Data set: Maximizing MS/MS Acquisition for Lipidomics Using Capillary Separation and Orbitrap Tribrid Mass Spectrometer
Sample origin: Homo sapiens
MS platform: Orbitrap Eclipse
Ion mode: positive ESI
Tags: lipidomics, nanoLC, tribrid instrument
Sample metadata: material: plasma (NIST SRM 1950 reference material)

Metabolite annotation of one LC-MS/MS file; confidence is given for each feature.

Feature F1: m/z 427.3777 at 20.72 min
57.0697 / 6.8 C4H9+
69.0695 / 3.6
71.0853 / 11.5 C5H11+
72.0886 / 3.7
81.0695 / 3.4
121.1007 / 11.3 C9H13+
122.1042 / 4.6
139.1113 / 23.9 C9H15O+
140.1148 / 13.2
165.0909 / 5.9 C10H13O2+
203.1275 / 100.0 C10H19O4+
204.1309 / 61.0
Assignment: C26H51O4+; most likely C26H50O4 as [M+H]+. No structure assigned. Class: Fatty Acyls. Confidence 0.99.
Possible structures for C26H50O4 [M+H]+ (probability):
bis (2ethylhexyl) sebacate, CCCCC(CC)COC(=O)CCCCCCCCC(=O)OCC(CC)CCCC (0.30)
Dioctyl sebacate, CCCCCCCCOC(=O)CCCCCCCCC(=O)OCCCCCCCC (0.18)
bis(6-methylheptyl) decanedioate, CC(C)CCCCCOC(=O)CCCCCCCCC(=O)OCCCCCC(C)C (0.05)
bis(2-ethylhexyl) 2-ethyloctanedioate, CCCCC(CC)COC(=O)CCCCCC(CC)C(=O)OCC(CC)CCCC (0.04)
other (0.43)

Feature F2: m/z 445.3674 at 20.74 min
69.0695 / 32.3 C5H9+
71.0852 / 26.1 C5H11+
81.0695 / 33.6 C6H9+
83.0851 / 34.7 C6H11+
91.0569 / 25.6
95.0850 / 31.0 C7H11+
97.1006 / 33.8 C7H13+
109.1006 / 27.5 C8H13+
111.1163 / 25.4 C8H15+
139.0747 / 100.0 C8H11O2+
165.0902 / 25.7 C10H13O2+
203.1268 / 56.4
204.1302 / 34.3
359.0273 / 30.8
Assignment: The ion is C29H49O3+. Confidence 0.98.
Possible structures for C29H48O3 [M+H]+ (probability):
Cc1c(C)c2c(c(C=O)c1O)CCC(C)(CCCC(C)CCCC(C)CCCC(C)C)O2 (0.08)
CC(=CCC1=C(C)C(=O)C2(C)OC2(C)C1=O)CCCC(C)CCCC(C)CCCC(C)C (0.04)
other (0.88)

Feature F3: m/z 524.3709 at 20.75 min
86.0963 / 4.9 C5H12N+
104.1067 / 66.0 C5H14NO+
184.0731 / 100.0 C5H15NO4P+
506.3616 / 5.4
524.3726 / 14.1 precursor
Assignment: [M+H]+ of LPC 18:0, C26H54NO7P (rule-based lipid annotation).

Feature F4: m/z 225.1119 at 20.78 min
55.0178 / 100.0 C3H3O+ loss of C9H14O3
57.0699 / 5.2 C4H9+ loss of C8H8O4
68.9972 / 3.5
79.0541 / 14.4 C6H7+ loss of C6H10O4
81.0698 / 40.8 C6H9+ loss of C6H8O4
95.0855 / 4.8 C7H11+ loss of C5H6O4
105.0333 / 56.5 C7H5O+ loss of C5H12O3
147.0436 / 6.8 C9H7O2+ loss of C3H10O2
Assignment: The ion is C12H17O4+. Confidence 0.99.

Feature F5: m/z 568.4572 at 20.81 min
81.0694 / 3.2
102.0909 / 4.0 C5H12NO+
123.1163 / 22.3 C9H15+
184.0727 / 3.9
311.2940 / 13.8 C20H39O2+
368.3517 / 100.0 C23H46NO2+
394.3677 / 4.3 C25H48NO2+ loss of C8H14O4
568.4561 / 28.1 precursor
Assignment: The ion is C33H62NO6+. Class: Fatty Acyls. Confidence 0.99.

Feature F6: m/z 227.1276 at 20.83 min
55.0177 / 11.6 C3H3O+ loss of C9H16O3
55.0541 / 100.0 C4H7+ loss of C8H12O4
69.0697 / 3.1
73.0282 / 22.5 C3H5O2+ loss of C9H14O2
83.0853 / 53.2 C6H11+ loss of C6H8O4
Assignment: C12H19O4+; most likely C12H18O4 as [M+H]+. No structure assigned. Confidence 0.99.
Possible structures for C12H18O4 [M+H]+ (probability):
1,6-Bis(acryloyloxy)hexane, C=CC(=O)OCCCCCCOC(=O)C=C (0.49)
(3-methyl-5-prop-2-enoyloxypentyl) prop-2-enoate, C=CC(=O)OCCC(C)CCOC(=O)C=C (0.07)
2-prop-2-enoyloxyhexyl prop-2-enoate, C=CC(=O)OCC(CCCC)OC(=O)C=C (0.04)
5-prop-2-enoyloxyhexyl prop-2-enoate, C=CC(=O)OCCCCC(C)OC(=O)C=C (0.04)
other (0.36)

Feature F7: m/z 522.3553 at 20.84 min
62.0236 / 3.5
86.0960 / 4.7 C5H12N+
104.1067 / 66.4 C5H14NO+
184.0732 / 100.0 C5H15NO4P+
185.0769 / 3.0
504.3469 / 5.8
522.3585 / 11.0 precursor
Assignment: Lipid: LPC 18:1 (C26H52NO7P, [M+H]+).

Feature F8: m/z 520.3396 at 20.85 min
86.0963 / 5.1 C5H12N+
102.1274 / 25.4 C6H16N+
104.1067 / 66.7 C5H14NO+
159.0647 / 4.0
184.0731 / 100.0 C5H15NO4P+
300.0632 / 3.1
502.3303 / 4.8
520.3420 / 11.0 precursor
Assignment: Lipid: LPC 18:2 (C26H50NO7P, [M+H]+).

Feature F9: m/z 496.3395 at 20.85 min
86.0961 / 5.3 C5H12N+
104.1066 / 63.9 C5H14NO+
105.1101 / 17.9
184.0730 / 100.0 C5H15NO4P+
185.0764 / 28.5
479.3339 / 7.3
Assignment: Level 3: LPC 16:0 | C24H50NO7P | [M+H]+. The spectrum gives chain length, not branching or attachment site.

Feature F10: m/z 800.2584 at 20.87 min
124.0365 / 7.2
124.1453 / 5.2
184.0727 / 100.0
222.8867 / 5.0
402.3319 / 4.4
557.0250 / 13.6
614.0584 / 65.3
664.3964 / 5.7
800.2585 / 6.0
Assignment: Unknown.

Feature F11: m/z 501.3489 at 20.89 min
333.1611 / 15.0 C19H26O3P+ loss of C12H24
389.2236 / 100.0 C23H34O3P+ loss of C8H16
445.2860 / 34.7 C27H42O3P+ loss of C4H8
501.3483 / 7.0 precursor
Assignment: C31H50O3P+; most likely C31H49O3P as [M+H]+. No structure assigned. Class: Benzene and substituted derivatives. Confidence 0.97.

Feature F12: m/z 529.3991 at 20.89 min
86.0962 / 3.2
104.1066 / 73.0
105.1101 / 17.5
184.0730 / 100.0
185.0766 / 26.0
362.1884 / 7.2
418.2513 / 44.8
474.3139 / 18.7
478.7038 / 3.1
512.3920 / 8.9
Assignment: Not annotated.

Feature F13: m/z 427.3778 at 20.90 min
57.0698 / 7.4 C4H9+
69.0697 / 3.2
71.0854 / 13.3 C5H11+
81.0697 / 4.4 C6H9+
95.0852 / 3.2
121.1009 / 12.6 C9H13+
122.1041 / 5.3
139.1115 / 27.6 C9H15O+
140.1148 / 13.0
149.0954 / 3.0
165.0907 / 5.4 C10H13O2+
203.1276 / 100.0 C10H19O4+
204.1310 / 62.0
Assignment: C26H51O4+; most likely C26H50O4 as [M+H]+. No structure assigned. Class: Fatty Acyls. Confidence 0.99.
Possible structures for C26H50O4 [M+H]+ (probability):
bis (2ethylhexyl) sebacate, CCCCC(CC)COC(=O)CCCCCCCCC(=O)OCC(CC)CCCC (0.30)
Dioctyl sebacate, CCCCCCCCOC(=O)CCCCCCCCC(=O)OCCCCCCCC (0.18)
bis(6-methylheptyl) decanedioate, CC(C)CCCCCOC(=O)CCCCCCCCC(=O)OCCCCCC(C)C (0.05)
bis(2-ethylhexyl) 2-ethyloctanedioate, CCCCC(CC)COC(=O)CCCCCC(CC)C(=O)OCC(CC)CCCC (0.04)
other (0.43)

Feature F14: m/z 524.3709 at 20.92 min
86.0963 / 4.8 C5H12N+
102.1277 / 3.4
104.1068 / 60.4 C5H14NO+
105.1102 / 14.5
184.0731 / 100.0 C5H15NO4P+
185.0767 / 21.8
413.2239 / 5.1
507.3592 / 6.1
Assignment: Fragments are those of a lysophosphatidylcholine. Mass fits LPC 18:0, C26H54NO7P, as [M+H]+. The spectrum gives chain length, not branching or attachment site.

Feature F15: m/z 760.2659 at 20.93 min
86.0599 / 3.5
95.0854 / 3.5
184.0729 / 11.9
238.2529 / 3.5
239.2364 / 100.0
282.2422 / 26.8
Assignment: Not annotated.

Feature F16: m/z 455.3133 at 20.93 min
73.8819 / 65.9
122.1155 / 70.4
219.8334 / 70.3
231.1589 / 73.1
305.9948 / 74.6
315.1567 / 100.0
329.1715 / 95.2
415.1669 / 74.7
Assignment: No confident match or formula.

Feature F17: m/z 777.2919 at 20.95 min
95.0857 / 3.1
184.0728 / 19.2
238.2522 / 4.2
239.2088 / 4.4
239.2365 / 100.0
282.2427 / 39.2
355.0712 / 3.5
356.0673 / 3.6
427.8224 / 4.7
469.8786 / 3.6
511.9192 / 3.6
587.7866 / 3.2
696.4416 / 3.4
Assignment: Unassigned.

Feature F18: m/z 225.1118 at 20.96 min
55.0177 / 100.0 C3H3O+ loss of C9H14O3
55.0542 / 4.0 C4H7+ loss of C8H10O4
57.0699 / 6.7 C4H9+ loss of C8H8O4
68.9971 / 3.8
69.0697 / 4.3 C5H9+ loss of C7H8O4
79.0541 / 15.1 C6H7+ loss of C6H10O4
81.0696 / 38.8 C6H9+ loss of C6H8O4
95.0493 / 3.0
95.0854 / 6.8 C7H11+ loss of C5H6O4
105.0332 / 52.0 C7H5O+ loss of C5H12O3
109.1009 / 4.4 C8H13+ loss of C4H4O4
147.0438 / 6.7 C9H7O2+ loss of C3H10O2
Assignment: The ion is C12H17O4+. Confidence 0.99.

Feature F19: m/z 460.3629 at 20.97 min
71.0853 / 8.4 C5H11+
81.0698 / 6.6 C6H9+
85.1008 / 6.1 C6H13+
91.0573 / 5.3
95.0855 / 7.1 C7H11+
149.0444 / 11.4 C5H9O5+
159.0645 / 100.0 C7H11O4+
160.0679 / 39.8
167.0554 / 8.3 C5H11O6+
236.1782 / 5.0
239.0946 / 6.3
383.3149 / 7.3 C23H43O4+ loss of C2H7NO2
384.3182 / 52.6
405.2946 / 5.1
Assignment: C25H50NO6+; most likely C25H46O6 as [M+NH4]+. No structure assigned. Class: Glycerolipids. Confidence 0.98.

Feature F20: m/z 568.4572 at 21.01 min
102.0913 / 3.3
123.1163 / 21.0 C9H15+
311.2939 / 11.9 C20H39O2+
328.3204 / 4.3 C20H42NO2+
368.3517 / 100.0 C23H46NO2+
568.4555 / 31.5 precursor
Assignment: Best ion formula, uncertain: C33H62NO6+. Confidence 0.85.

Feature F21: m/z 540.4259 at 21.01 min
82.0470 / 3.4
123.1163 / 24.4 C9H15+
133.0859 / 5.2
283.2630 / 13.0 C18H35O2+
300.2892 / 4.6 C18H38NO2+
340.3209 / 100.0 C21H42NO2+
366.3385 / 5.2
481.9956 / 3.3
484.3032 / 7.2
540.4270 / 31.3 precursor
Assignment: C31H58NO6+; most likely C31H57NO6 as [M+H]+. No structure assigned. Class: Fatty Acyls. Confidence 0.92.
Possible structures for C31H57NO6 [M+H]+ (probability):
CCCCCCCCCCCCCCCC(=O)OCCN1C(C)(C)CC(OC(=O)CCC(=O)O)CC1(C)C (in silico) (0.22)
other (0.78)

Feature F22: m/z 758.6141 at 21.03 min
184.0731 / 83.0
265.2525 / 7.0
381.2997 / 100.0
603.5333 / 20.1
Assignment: No confident match or formula.

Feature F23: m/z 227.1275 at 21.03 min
55.0177 / 9.8 C3H3O+ loss of C9H16O3
55.0541 / 100.0 C4H7+ loss of C8H12O4
69.0698 / 3.4
73.0282 / 20.6 C3H5O2+ loss of C9H14O2
83.0853 / 51.6 C6H11+ loss of C6H8O4
95.0854 / 4.7 C7H11+ loss of C5H8O4
Assignment: The ion is C12H19O4+. Confidence 1.00.

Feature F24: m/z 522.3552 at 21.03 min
86.0962 / 3.5
104.1067 / 63.3 C5H14NO+
184.0731 / 100.0 C5H15NO4P+
400.9861 / 3.4
418.9960 / 4.6
522.3561 / 13.9 precursor
Assignment: Level 3: LPC 18:1 | C26H52NO7P | [M+H]+. The chain is known only by its carbons and double bonds.

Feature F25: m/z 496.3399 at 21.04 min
86.0964 / 4.3 C5H12N+
104.1069 / 66.4 C5H14NO+
184.0732 / 100.0 C5H15NO4P+
478.3290 / 5.0 C24H49NO6P+ loss of H2O
496.3392 / 12.8 precursor
Assignment: [M+H]+ of LPC 16:0, C24H50NO7P (rule-based lipid annotation).

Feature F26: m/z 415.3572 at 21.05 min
57.0697 / 6.1 C4H9+
71.0855 / 4.2 C5H11+
119.0854 / 80.7 C9H11+
120.0887 / 43.9
151.0753 / 100.0 C9H11O2+
152.0787 / 53.1
165.0910 / 5.8 C10H13O2+
177.0911 / 31.2 C11H13O2+
178.0943 / 19.2
191.1067 / 20.0 C12H15O2+
192.1103 / 19.1
205.1226 / 14.6 C13H17O2+
206.1265 / 11.7
219.1386 / 3.5
Assignment: The ion is C28H47O2+. Confidence 0.94.
Possible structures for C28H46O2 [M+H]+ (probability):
CC(C)=CCCC(C)CCCC(C)CCCC1(C)CCc2cc(O)c(C)c(C)c2O1 (0.23)
CC(=CCCC1(C)CCc2c(C)c(O)cc(C)c2O1)CCCC(C)CCCC(C)C (0.16)
CC(=CCC1=C(C)C(=O)C=C(C)C1=O)CCCC(C)CCCC(C)CCCC(C)C (0.03)
other (0.58)

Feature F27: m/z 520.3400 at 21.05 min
85.1009 / 3.1
86.0962 / 4.8 C5H12N+
102.1274 / 25.9 C6H16N+
104.1066 / 56.4 C5H14NO+
184.0731 / 100.0 C5H15NO4P+
502.3304 / 4.2
520.3428 / 11.1 precursor
Assignment: Lipid: LPC 18:2 (C26H50NO7P, [M+H]+). The chain is known only by its carbons and double bonds.

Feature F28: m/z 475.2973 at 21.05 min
154.1319 / 6.6
165.1869 / 5.8
251.0462 / 14.3 C12H12O4P+
307.1092 / 60.2 C16H20O4P+ loss of C12H24
363.1721 / 100.0 C20H28O4P+ loss of C8H16
419.2324 / 13.5 C24H36O4P+ loss of C4H8
Assignment: C28H44O4P+; most likely C28H43O4P as [M+H]+. No structure assigned. Class: Organic phosphoric acids and derivatives. Confidence 0.99.
Possible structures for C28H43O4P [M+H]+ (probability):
bis(2,4-ditert-butylphenyl) hydrogen phosphate, CC(C)(C)c1ccc(OP(=O)(O)Oc2ccc(C(C)(C)C)cc2C(C)(C)C)c(C(C)(C)C)c1 (0.36)
other (0.64)

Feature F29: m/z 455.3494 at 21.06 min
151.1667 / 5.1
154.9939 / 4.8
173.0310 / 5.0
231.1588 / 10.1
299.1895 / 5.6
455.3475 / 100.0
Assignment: Unassigned.

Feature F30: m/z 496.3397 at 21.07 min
86.0962 / 4.2 C5H12N+
104.1067 / 62.5 C5H14NO+
105.1102 / 14.6
184.0730 / 100.0 C5H15NO4P+
185.0764 / 28.1
479.2350 / 7.5
479.3345 / 4.7
Assignment: Level 3: LPC 16:0 | C24H50NO7P | [M+H]+. Branching and the place of the chain on the backbone are not determined.
